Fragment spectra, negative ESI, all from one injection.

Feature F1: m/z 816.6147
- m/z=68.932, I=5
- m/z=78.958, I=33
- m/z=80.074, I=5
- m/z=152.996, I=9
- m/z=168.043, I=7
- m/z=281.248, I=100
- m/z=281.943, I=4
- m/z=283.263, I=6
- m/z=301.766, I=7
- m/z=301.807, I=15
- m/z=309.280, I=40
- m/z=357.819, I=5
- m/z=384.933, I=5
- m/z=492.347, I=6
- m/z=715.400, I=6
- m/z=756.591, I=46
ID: Fragment formulas: 756.591 C43H83NO7P-, 309.280 C20H37O2-, 281.248 C18H33O2-, 168.043 C4H11NO4P-, 152.996 C3H6O5P-. Likely formula C44H86NO7P ([M+HCOO]-, ion C45H87NO9P-). Likely class: Glycerophospholipids. Confidence 0.93. Observed at 407 s. CE 40.

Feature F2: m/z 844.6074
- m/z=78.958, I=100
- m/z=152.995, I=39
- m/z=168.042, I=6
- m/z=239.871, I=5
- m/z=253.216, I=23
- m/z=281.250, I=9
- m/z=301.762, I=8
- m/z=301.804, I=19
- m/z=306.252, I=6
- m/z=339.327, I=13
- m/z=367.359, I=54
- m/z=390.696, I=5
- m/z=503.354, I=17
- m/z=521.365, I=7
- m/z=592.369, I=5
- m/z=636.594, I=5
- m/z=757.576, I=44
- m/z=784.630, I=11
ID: Peaks explained: 757.576 C43H82O8P-, 367.359 C24H47O2-, 152.995 C3H6O5P-. Level 3: PS 40:1 | C46H88NO10P | [M-H]-. Observed at 409 s. CE 40.

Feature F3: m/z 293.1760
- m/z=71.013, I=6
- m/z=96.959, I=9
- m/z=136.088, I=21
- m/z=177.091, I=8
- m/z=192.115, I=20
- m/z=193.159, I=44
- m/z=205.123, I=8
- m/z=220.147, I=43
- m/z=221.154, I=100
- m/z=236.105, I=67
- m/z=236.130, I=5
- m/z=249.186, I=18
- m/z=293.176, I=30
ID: Fragments: 249.186 C16H25O2-, 221.154 C14H21O2-, 193.159 C13H21O-. Precursor ion composition C17H25O4-; no structure assigned. Observed at 420 s. CE 40.

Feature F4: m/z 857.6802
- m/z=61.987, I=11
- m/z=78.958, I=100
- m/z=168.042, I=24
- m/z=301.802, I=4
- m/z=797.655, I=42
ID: Fragments are those of a sphingomyelin. Mass fits SM 42:2;O2, C47H93N2O6P, as [M+HCOO]-. Observed at 422 s. CE 40.

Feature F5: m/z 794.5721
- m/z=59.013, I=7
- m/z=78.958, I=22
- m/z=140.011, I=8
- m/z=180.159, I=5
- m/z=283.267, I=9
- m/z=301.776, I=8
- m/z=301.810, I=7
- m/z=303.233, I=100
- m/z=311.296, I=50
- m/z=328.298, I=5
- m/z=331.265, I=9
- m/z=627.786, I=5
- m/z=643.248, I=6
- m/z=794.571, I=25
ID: Main product ions: 311.296 C20H39O2-, 303.233 C20H31O2-, 140.011 C2H7NO4P-, 78.958 O3P-. Lipid: PE 20:0_20:4 (C45H82NO8P, [M-H]-). Chain lengths come from the fragments; sn-positions and double-bond positions are open. Observed at 408 s. CE 40.

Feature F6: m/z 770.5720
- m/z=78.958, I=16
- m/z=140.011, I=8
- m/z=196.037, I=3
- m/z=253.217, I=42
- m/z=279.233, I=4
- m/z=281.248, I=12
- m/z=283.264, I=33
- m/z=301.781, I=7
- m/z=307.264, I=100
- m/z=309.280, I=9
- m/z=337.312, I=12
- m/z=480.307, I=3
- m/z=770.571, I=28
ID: Main product ions: 307.264 C20H35O2-, 283.264 C18H35O2-, 253.217 C16H29O2-. [M-H]- of PE 38:2, C43H82NO8P (rule-based lipid annotation). Observed at 414 s. CE 40.

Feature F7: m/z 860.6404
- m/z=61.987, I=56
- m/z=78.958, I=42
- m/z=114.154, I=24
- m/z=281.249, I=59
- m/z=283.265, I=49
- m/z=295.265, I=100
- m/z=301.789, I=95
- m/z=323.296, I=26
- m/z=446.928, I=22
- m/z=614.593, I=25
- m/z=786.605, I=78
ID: Main product ions: 295.265 C19H35O2-, 283.265 C18H35O2-, 281.249 C18H33O2-, 78.958 O3P-. Fragments are those of a phosphatidylcholine. Mass fits PC 18:0_19:1, C45H88NO8P, as [M+CH3COO]-. Observed at 410 s. CE 40.

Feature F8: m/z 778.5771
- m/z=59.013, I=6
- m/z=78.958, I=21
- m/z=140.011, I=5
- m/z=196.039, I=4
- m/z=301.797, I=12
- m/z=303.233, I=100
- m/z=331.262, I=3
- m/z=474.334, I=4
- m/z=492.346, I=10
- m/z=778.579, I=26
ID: Main product ions: 492.346 C25H51NO6P-, 474.334 C25H49NO5P-, 303.233 C20H31O2-, 140.011 C2H7NO4P-. Likely formula C45H82NO7P ([M-H]-, ion C45H81NO7P-). Confidence 0.97. Observed at 423 s. CE 40.

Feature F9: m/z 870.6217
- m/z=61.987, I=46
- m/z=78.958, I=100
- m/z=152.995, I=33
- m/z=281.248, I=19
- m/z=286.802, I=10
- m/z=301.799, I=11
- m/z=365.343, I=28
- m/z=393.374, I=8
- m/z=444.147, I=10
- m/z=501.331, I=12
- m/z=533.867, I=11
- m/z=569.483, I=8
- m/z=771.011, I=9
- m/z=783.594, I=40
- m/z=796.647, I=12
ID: Fragment formulas: 365.343 C24H45O2-, 281.248 C18H33O2-, 152.995 C3H6O5P-. PS 18:1_24:1, C48H90NO10P, [M-H]-; phosphatidylserine by its class-specific fragments. Observed at 409 s. CE 40.

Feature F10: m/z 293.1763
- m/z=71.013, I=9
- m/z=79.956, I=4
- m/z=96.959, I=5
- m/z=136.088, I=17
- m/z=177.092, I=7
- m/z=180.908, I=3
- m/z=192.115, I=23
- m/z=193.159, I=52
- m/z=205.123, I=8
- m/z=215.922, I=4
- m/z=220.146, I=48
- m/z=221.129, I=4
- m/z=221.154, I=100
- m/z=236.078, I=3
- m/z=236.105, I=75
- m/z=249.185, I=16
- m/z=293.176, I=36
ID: Fragment formulas: 249.185 C16H25O2-, 221.154 C14H21O2-, 205.123 C13H17O2-, 193.159 C13H21O-, 177.092 C11H13O2-. Level 4: C17H25O4-. Observed at 416 s. CE 40.

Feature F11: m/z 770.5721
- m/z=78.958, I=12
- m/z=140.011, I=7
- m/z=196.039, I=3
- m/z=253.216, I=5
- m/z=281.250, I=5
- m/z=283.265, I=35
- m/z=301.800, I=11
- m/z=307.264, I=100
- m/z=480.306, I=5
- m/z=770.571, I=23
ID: Peaks explained: 307.264 C20H35O2-, 283.265 C18H35O2-. Lipid: PE 18:0_20:2 (C43H82NO8P, [M-H]-). Observed at 419 s. CE 40.

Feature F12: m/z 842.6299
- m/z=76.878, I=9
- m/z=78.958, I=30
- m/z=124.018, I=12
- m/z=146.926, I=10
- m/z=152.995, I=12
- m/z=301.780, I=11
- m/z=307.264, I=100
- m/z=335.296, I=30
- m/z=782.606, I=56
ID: Fragment formulas: 782.606 C45H85NO7P-, 335.296 C22H39O2-, 307.264 C20H35O2-, 78.958 O3P-. Likely formula C46H88NO7P ([M+HCOO]-, ion C47H89NO9P-). Confidence 0.96. Observed at 418 s. CE 40.

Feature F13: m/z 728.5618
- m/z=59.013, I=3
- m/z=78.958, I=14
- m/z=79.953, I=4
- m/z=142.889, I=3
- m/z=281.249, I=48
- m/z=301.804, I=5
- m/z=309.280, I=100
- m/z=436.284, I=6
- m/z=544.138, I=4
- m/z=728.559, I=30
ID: Fragment formulas: 436.284 C21H43NO6P-, 309.280 C20H37O2-, 281.249 C18H33O2-. [M-H]- of PE O-36:2, C41H80NO7P. Confidence 0.95. Observed at 417 s. CE 40.

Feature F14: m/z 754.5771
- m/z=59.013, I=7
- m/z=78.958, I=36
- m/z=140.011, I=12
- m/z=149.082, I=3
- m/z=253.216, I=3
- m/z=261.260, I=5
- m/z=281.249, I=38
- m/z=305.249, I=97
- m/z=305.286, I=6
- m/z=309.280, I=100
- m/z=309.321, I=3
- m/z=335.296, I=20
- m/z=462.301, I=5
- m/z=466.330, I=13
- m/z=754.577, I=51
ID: Fragments: 309.280 C20H37O2-, 305.249 C20H33O2-. Likely formula C43H82NO7P ([M-H]-, ion C43H81NO7P-). Likely class: Glycerophospholipids. Confidence 0.95. Observed at 422 s. CE 40.

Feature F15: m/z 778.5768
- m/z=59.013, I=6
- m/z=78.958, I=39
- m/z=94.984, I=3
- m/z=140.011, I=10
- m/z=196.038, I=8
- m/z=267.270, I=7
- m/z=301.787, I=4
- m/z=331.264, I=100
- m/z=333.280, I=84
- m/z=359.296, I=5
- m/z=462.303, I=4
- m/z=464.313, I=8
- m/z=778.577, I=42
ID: Assigned ions: 464.313 C23H47NO6P-, 333.280 C22H37O2-, 331.264 C22H35O2-, 196.038 C5H11NO5P-, 140.011 C2H7NO4P-. Likely formula C45H82NO7P ([M-H]-, ion C45H81NO7P-). Likely class: Glycerophospholipids. Confidence 0.95. Observed at 410 s. CE 40.

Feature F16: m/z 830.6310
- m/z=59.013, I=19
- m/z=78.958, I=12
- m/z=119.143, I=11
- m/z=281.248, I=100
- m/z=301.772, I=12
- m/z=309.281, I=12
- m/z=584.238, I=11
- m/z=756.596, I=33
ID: Peaks explained: 281.248 C18H33O2-, 78.958 O3P-. Likely formula C44H86NO7P ([M+CH3COO]-, ion C46H89NO9P-). Likely class: Glycerophospholipids. Confidence 0.95. Observed at 416 s. CE 40.

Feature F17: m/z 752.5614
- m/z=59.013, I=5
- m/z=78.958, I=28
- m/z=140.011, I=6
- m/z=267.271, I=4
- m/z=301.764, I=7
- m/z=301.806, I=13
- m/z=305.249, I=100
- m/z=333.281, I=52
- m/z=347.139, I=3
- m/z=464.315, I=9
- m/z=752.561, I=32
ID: Fragments: 333.281 C22H37O2-, 305.249 C20H33O2-. Likely formula C43H80NO7P ([M-H]-, ion C43H79NO7P-). Likely class: Glycerophospholipids. Confidence 0.94. Observed at 409 s. CE 40.

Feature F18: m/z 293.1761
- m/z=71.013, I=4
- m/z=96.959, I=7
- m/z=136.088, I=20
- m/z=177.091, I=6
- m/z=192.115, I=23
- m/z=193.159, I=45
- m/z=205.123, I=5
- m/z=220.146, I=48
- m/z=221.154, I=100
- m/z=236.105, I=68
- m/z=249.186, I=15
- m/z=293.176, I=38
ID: Main product ions: 221.154 C14H21O2-, 193.159 C13H21O-. Level 4: C17H25O4-. Observed at 424 s. CE 40.

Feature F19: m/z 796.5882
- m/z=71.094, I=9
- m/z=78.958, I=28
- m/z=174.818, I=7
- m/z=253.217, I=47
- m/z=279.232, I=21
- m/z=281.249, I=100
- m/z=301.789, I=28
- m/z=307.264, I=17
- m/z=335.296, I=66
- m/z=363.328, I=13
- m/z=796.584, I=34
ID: Assigned ions: 335.296 C22H39O2-, 281.249 C18H33O2-, 279.232 C18H31O2-, 253.217 C16H29O2-. Likely formula C45H84NO8P ([M-H]-, ion C45H83NO8P-). Likely class: Glycerophospholipids. Confidence 0.97. Observed at 412 s. CE 40.

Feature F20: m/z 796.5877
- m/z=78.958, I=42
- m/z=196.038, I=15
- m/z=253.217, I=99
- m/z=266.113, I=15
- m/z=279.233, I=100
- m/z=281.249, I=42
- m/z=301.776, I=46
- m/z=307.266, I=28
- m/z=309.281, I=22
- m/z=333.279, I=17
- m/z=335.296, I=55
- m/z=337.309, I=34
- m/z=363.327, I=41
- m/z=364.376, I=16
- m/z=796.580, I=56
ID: Assigned ions: 363.327 C24H43O2-, 335.296 C22H39O2-, 333.279 C22H37O2-, 281.249 C18H33O2-, 279.233 C18H31O2-, 253.217 C16H29O2-. Fragments are those of a phosphatidylethanolamine. Mass fits PE 40:3, C45H84NO8P, as [M-H]-. Observed at 417 s. CE 40.

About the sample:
Species: Homo sapiens
Acquired on: Thermo Q Exactive HF hybrid Orbitrap
Preparation in this study: Cells washed in PBS, scraped, extracted in ice-cold methanol with internal lipid standards; HILIC metabolomics and lipidomics on Q Exactive HF, positive and negative mode separately, full MS-ddMS2.
Treatment: mock infection (DMEM only)
Material: A549 cells
Strain: A549
Time: 4 days
Project: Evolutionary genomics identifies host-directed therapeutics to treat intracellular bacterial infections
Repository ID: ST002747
